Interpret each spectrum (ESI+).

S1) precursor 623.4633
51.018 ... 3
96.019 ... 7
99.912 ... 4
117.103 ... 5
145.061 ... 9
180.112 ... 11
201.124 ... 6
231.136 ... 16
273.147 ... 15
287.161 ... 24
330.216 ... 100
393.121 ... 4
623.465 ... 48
Unknown. RT = 7.8 min

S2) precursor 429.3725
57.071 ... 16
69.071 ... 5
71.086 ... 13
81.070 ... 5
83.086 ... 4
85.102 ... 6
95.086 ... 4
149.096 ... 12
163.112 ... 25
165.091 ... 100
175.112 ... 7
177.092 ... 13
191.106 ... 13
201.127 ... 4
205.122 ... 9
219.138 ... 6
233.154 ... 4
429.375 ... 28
Ion formula C29H49O2+; adduct and structure open. Confidence 0.99. RT = 8.2 min.
Structure candidates, most likely first: Cc1c(C)c2c(c(C)c1O)C=CC(C)(CCCC(C)CCCC(C)CCCC(C)C)O2 as [M+H]+, p=0.12; Tocopherylquinone, CC1=C(C)C(=O)C(CCC(C)(O)CCCC(C)CCCC(C)CCCC(C)C)=C(C)C1=O as [M+H-H2O]+, p=0.09; Cc1c(C)c2c(c(C)c1O)CCC(C)(CCCC(C)CCCC(C)CCCC(C)(C)O)O2 as [M+H-H2O]+, p=0.04; 13-hydroxy-alpha-tocopherol, Cc1c(C)c2c(c(C)c1O)CCC(C)(CCCC(C)CCCC(C)CCCC(C)CO)O2 as [M+H-H2O]+, p=0.03; something else, p=0.72
Annotated peaks: m/z 57.071 C4H9+; m/z 69.071 C5H9+; m/z 71.086 C5H11+; m/z 81.070 C6H9+; m/z 85.102 C6H13+; m/z 95.086 C7H11+; m/z 149.096 C10H13O+; m/z 163.112 C11H15O+; m/z 165.091 C10H13O2+; m/z 175.112 C12H15O+; m/z 177.092 C11H13O2+; m/z 191.106 C12H15O2+; m/z 205.122 C13H17O2+; m/z 219.138 C14H19O2+; m/z 429.375 C29H49O2+ precursor

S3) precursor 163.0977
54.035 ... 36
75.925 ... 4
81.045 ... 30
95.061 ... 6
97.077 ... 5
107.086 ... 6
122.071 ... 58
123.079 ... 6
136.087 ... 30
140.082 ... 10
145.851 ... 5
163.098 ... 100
Ion formula C8H11N4+; adduct and structure open. Confidence 1.00. RT = 8.3 min.
Annotated peaks: m/z 54.035 C3H4N+; m/z 81.045 C4H5N2+ (loss of C4H6N2); m/z 95.061 C5H7N2+ (loss of C3H4N2); m/z 97.077 C5H9N2+ (loss of C3H2N2); m/z 122.071 C6H8N3+ (loss of C2H3N); m/z 123.079 C6H9N3+•; m/z 136.087 C7H10N3+ (loss of HCN); m/z 163.098 C8H11N4+ precursor

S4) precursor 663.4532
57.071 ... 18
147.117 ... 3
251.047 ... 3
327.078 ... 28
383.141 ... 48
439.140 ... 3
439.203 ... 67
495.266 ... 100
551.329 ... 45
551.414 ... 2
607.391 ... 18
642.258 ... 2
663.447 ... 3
Unknown. RT = 8.5 min

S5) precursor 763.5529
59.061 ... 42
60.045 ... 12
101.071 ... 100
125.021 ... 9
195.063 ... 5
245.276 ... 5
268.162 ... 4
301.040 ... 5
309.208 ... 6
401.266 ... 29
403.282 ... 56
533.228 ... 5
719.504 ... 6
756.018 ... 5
No annotation. RT = 8.5 min

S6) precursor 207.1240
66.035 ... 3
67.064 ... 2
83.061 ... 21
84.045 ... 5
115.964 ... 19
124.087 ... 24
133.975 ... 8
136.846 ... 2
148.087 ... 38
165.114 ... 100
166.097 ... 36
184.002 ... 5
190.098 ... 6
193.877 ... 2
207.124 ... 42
Ion formula C10H15N4O+; adduct and structure open. Confidence 0.95. RT = 8.6 min.
Annotated peaks: m/z 83.061 C4H7N2+; m/z 84.045 C4H6NO+; m/z 124.087 C6H10N3+ (loss of C4H5NO); m/z 148.087 C8H10N3+ (loss of C2H5NO); m/z 165.114 C8H13N4+ (loss of C2H2O); m/z 166.097 C8H12N3O+ (loss of C2H3N); m/z 190.098 C10H12N3O+ (loss of NH3); m/z 207.124 C10H15N4O+ precursor

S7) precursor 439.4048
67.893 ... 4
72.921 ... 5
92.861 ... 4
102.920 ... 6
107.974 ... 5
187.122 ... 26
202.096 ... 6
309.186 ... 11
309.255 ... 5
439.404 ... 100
Not annotated. RT = 9.1 min

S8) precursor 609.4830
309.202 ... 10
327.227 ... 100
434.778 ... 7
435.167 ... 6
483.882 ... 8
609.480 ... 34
No annotation. RT = 9.1 min

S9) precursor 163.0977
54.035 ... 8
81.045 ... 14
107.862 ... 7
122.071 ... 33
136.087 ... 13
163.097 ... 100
Ion formula C8H11N4+; adduct and structure open. Confidence 1.00. RT = 9.5 min.
Annotated peaks: m/z 54.035 C3H4N+; m/z 81.045 C4H5N2+ (loss of C4H6N2); m/z 122.071 C6H8N3+ (loss of C2H3N); m/z 136.087 C7H10N3+ (loss of HCN); m/z 163.097 C8H11N4+ precursor

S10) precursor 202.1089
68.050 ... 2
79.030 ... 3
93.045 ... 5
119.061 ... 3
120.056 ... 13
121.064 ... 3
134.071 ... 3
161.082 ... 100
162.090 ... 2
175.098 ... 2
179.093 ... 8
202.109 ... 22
Ion formula C10H12N5+; adduct and structure open. Confidence 1.00. RT = 10.0 min.
Annotated peaks: m/z 93.045 C5H5N2+; m/z 120.056 C6H6N3+ (loss of C4H6N2); m/z 161.082 C8H9N4+ (loss of C2H3N); m/z 202.109 C10H12N5+ precursor

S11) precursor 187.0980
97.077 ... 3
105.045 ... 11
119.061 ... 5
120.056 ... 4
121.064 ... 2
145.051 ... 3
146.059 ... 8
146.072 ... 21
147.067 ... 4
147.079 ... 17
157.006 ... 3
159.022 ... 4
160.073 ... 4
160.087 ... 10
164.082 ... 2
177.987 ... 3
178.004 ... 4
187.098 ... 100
Ion formula C10H11N4+; adduct and structure open. Confidence 0.96. RT = 10.0 min.
Annotated peaks: m/z 105.045 C6H5N2+ (loss of C4H6N2); m/z 119.061 C7H7N2+ (loss of C3H4N2); m/z 120.056 C6H6N3+ (loss of C4H5N); m/z 121.064 C6H7N3+•; m/z 145.051 C7H5N4+ (loss of C3H6); m/z 146.059 C7H6N4+•; m/z 146.072 C8H8N3+ (loss of C2H3N); m/z 147.067 C7H7N4+ (loss of C3H4); m/z 147.079 C8H9N3+•; m/z 160.087 C9H10N3+ (loss of HCN); m/z 187.098 C10H11N4+ precursor

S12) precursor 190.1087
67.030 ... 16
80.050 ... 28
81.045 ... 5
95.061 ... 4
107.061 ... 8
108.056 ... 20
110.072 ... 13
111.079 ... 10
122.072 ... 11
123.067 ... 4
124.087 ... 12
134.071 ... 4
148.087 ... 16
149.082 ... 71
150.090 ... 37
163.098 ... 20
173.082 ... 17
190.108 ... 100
Ion formula C9H12N5+; adduct and structure open. Confidence 0.99. RT = 10.0 min.
Annotated peaks: m/z 67.030 C3H3N2+; m/z 80.050 C5H6N+; m/z 81.045 C4H5N2+; m/z 95.061 C5H7N2+ (loss of C4H5N3); m/z 107.061 C6H7N2+ (loss of C3H5N3); m/z 108.056 C5H6N3+ (loss of C4H6N2); m/z 110.072 C5H8N3+ (loss of C4H4N2); m/z 122.072 C6H8N3+ (loss of C3H4N2); m/z 123.067 C5H7N4+ (loss of C4H5N); m/z 124.087 C6H10N3+ (loss of C3H2N2); m/z 134.071 C7H8N3+ (loss of C2H4N2); m/z 148.087 C8H10N3+ (loss of CH2N2); m/z 149.082 C7H9N4+ (loss of C2H3N); m/z 150.090 C7H10N4+•; m/z 163.098 C8H11N4+ (loss of HCN); m/z 173.082 C9H9N4+ (loss of NH3); m/z 190.108 C9H12N5+ precursor

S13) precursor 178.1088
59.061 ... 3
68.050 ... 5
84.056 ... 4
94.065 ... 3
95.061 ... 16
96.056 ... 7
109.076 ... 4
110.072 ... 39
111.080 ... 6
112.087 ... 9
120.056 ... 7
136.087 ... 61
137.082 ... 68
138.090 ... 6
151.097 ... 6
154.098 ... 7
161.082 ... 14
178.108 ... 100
Ion formula C8H12N5+; adduct and structure open. Confidence 1.00. RT = 10.0 min.
Annotated peaks: m/z 59.061 C2H7N2+; m/z 68.050 C4H6N+; m/z 84.056 C3H6N3+ (loss of C5H6N2); m/z 94.065 C6H8N+ (loss of C2H4N4); m/z 95.061 C5H7N2+ (loss of C3H5N3); m/z 96.056 C4H6N3+ (loss of C4H6N2); m/z 109.076 C6H9N2+ (loss of C2H3N3); m/z 110.072 C5H8N3+ (loss of C3H4N2); m/z 112.087 C5H10N3+ (loss of C3H2N2); m/z 120.056 C6H6N3+ (loss of C2H6N2); m/z 136.087 C7H10N3+ (loss of CH2N2); m/z 137.082 C6H9N4+ (loss of C2H3N); m/z 151.097 C7H11N4+ (loss of HCN); m/z 161.082 C8H9N4+ (loss of NH3); m/z 178.108 C8H12N5+ precursor

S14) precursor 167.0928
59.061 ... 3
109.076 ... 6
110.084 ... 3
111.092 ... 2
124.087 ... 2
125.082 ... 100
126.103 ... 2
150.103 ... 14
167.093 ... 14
Likely formula C7H10N4O ([M+H]+, ion C7H11N4O+). Class: Organonitrogen compounds. Confidence 0.93. RT = 10.0 min.
Structure candidates for C7H10N4O [M+H]+, most likely first: CC(=O)Nc1nc(C)nc(C)n1 (in silico), p=0.06; CC(=O)Nc1nnc(C)c(C)n1 (in silico), p=0.05; N-[6-(methylamino)pyrimidin-4-yl]acetamide, CNc1cc(NC(C)=O)ncn1, p=0.04; something else, p=0.85
Annotated peaks: m/z 109.076 C6H9N2+ (loss of CH2N2O); m/z 125.082 C5H9N4+ (loss of C2H2O); m/z 167.093 C7H11N4O+ precursor

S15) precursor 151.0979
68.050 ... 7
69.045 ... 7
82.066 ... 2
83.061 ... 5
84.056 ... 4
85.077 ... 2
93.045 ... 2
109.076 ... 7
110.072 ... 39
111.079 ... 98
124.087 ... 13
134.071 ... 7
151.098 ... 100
Ion formula C7H11N4+; adduct and structure open. Confidence 0.99. RT = 10.0 min.
Annotated peaks: m/z 68.050 C4H6N+ (loss of C3H5N3); m/z 69.045 C3H5N2+ (loss of C4H6N2); m/z 83.061 C4H7N2+ (loss of C3H4N2); m/z 109.076 C6H9N2+ (loss of CH2N2); m/z 110.072 C5H8N3+ (loss of C2H3N); m/z 124.087 C6H10N3+ (loss of HCN); m/z 134.071 C7H8N3+ (loss of NH3); m/z 151.098 C7H11N4+ precursor

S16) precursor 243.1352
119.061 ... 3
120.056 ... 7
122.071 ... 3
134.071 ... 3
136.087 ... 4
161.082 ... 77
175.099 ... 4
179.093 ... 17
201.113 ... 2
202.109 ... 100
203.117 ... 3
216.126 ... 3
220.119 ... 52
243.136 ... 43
Ion formula C12H15N6+; adduct and structure open. This ion alone may not settle the call. Confidence 0.98. RT = 10.0 min.
Annotated peaks: m/z 120.056 C6H6N3+; m/z 161.082 C8H9N4+ (loss of C4H6N2); m/z 175.099 C9H11N4+ (loss of C3H4N2); m/z 202.109 C10H12N5+ (loss of C2H3N); m/z 243.136 C12H15N6+ precursor

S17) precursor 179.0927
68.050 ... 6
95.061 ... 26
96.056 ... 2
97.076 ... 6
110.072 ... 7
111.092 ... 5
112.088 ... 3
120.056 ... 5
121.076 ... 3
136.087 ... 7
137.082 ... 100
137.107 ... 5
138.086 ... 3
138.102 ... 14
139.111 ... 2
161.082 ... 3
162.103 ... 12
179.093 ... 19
Ion formula C8H11N4O+; adduct and structure open. Confidence 0.96. RT = 10.0 min.
Annotated peaks: m/z 68.050 C4H6N+; m/z 95.061 C5H7N2+ (loss of C3H4N2O); m/z 97.076 C5H9N2+ (loss of C3H2N2O); m/z 110.072 C5H8N3+ (loss of C3H3NO); m/z 111.092 C6H11N2+ (loss of C2N2O); m/z 120.056 C6H6N3+ (loss of C2H5NO); m/z 136.087 C7H10N3+ (loss of HNCO); m/z 137.082 C6H9N4+ (loss of C2H2O); m/z 179.093 C8H11N4O+ precursor

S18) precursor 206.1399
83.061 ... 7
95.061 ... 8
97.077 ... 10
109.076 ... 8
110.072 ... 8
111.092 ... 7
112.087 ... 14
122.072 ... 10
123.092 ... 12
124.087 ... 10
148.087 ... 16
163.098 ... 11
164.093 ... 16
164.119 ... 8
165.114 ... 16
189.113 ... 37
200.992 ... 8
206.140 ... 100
Ion formula C10H16N5+; adduct and structure open. Confidence 0.97. RT = 10.1 min.
Annotated peaks: m/z 83.061 C4H7N2+; m/z 95.061 C5H7N2+; m/z 97.077 C5H9N2+; m/z 109.076 C6H9N2+ (loss of C4H7N3); m/z 110.072 C5H8N3+ (loss of C5H8N2); m/z 111.092 C6H11N2+ (loss of C4H5N3); m/z 112.087 C5H10N3+ (loss of C5H6N2); m/z 122.072 C6H8N3+ (loss of C4H8N2); m/z 123.092 C7H11N2+ (loss of C3H5N3); m/z 124.087 C6H10N3+ (loss of C4H6N2); m/z 148.087 C8H10N3+ (loss of C2H6N2); m/z 163.098 C8H11N4+ (loss of C2H5N); m/z 164.093 C7H10N5+ (loss of C3H6); m/z 164.119 C9H14N3+ (loss of CH2N2); m/z 165.114 C8H13N4+ (loss of C2H3N); m/z 189.113 C10H13N4+ (loss of NH3); m/z 206.140 C10H16N5+ precursor

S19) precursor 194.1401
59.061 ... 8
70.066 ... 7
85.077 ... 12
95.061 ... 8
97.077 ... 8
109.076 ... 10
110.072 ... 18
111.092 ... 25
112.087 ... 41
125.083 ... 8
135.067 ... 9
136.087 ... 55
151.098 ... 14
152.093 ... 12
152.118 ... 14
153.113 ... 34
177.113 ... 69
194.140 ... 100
Ion formula C9H16N5+; adduct and structure open. Confidence 1.00. RT = 10.1 min.
Annotated peaks: m/z 59.061 C2H7N2+; m/z 70.066 C4H8N+; m/z 85.077 C4H9N2+; m/z 95.061 C5H7N2+ (loss of C4H9N3); m/z 97.077 C5H9N2+ (loss of C4H7N3); m/z 109.076 C6H9N2+ (loss of C3H7N3); m/z 110.072 C5H8N3+ (loss of C4H8N2); m/z 111.092 C6H11N2+ (loss of C3H5N3); m/z 112.087 C5H10N3+ (loss of C4H6N2); m/z 125.083 C5H9N4+ (loss of C4H7N); m/z 135.067 C6H7N4+ (loss of C3H9N); m/z 136.087 C7H10N3+ (loss of C2H6N2); m/z 151.098 C7H11N4+ (loss of C2H5N); m/z 152.093 C6H10N5+ (loss of C3H6); m/z 152.118 C8H14N3+ (loss of CH2N2); m/z 153.113 C7H13N4+ (loss of C2H3N); m/z 194.140 C9H16N5+ precursor

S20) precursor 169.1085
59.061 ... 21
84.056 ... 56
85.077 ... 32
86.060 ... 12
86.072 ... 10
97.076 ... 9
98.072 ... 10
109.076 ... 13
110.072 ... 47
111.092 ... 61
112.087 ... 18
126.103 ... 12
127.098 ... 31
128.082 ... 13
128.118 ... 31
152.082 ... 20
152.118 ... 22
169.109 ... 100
Ion formula C7H13N4O+; adduct and structure open. Confidence 0.98. RT = 10.2 min.
Annotated peaks: m/z 59.061 C2H7N2+; m/z 84.056 C3H6N3+ (loss of C4H7NO); m/z 85.077 C4H9N2+ (loss of C3H4N2O); m/z 86.072 C3H8N3+ (loss of C4H5NO); m/z 97.076 C5H9N2+ (loss of C2H4N2O); m/z 98.072 C4H8N3+ (loss of C3H5NO); m/z 109.076 C6H9N2+ (loss of CH4N2O); m/z 110.072 C5H8N3+ (loss of C2H5NO); m/z 111.092 C6H11N2+ (loss of CH2N2O); m/z 112.087 C5H10N3+ (loss of C2H3NO); m/z 126.103 C6H12N3+ (loss of HNCO); m/z 127.098 C5H11N4+ (loss of C2H2O); m/z 128.082 C5H10N3O+ (loss of C2H3N); m/z 152.082 C7H10N3O+ (loss of NH3); m/z 169.109 C7H13N4O+ precursor

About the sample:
Organism: Homo sapiens
Mass spectrometer: Q Exactive
This injection: clinical group: rheumatoid arthritis; method: C18 reverse phase, ESI positive, Q Exactive; time: visit T1; material: feces; treatment: anti-inflammatory diet; extract: methanol-water (1:1)
Data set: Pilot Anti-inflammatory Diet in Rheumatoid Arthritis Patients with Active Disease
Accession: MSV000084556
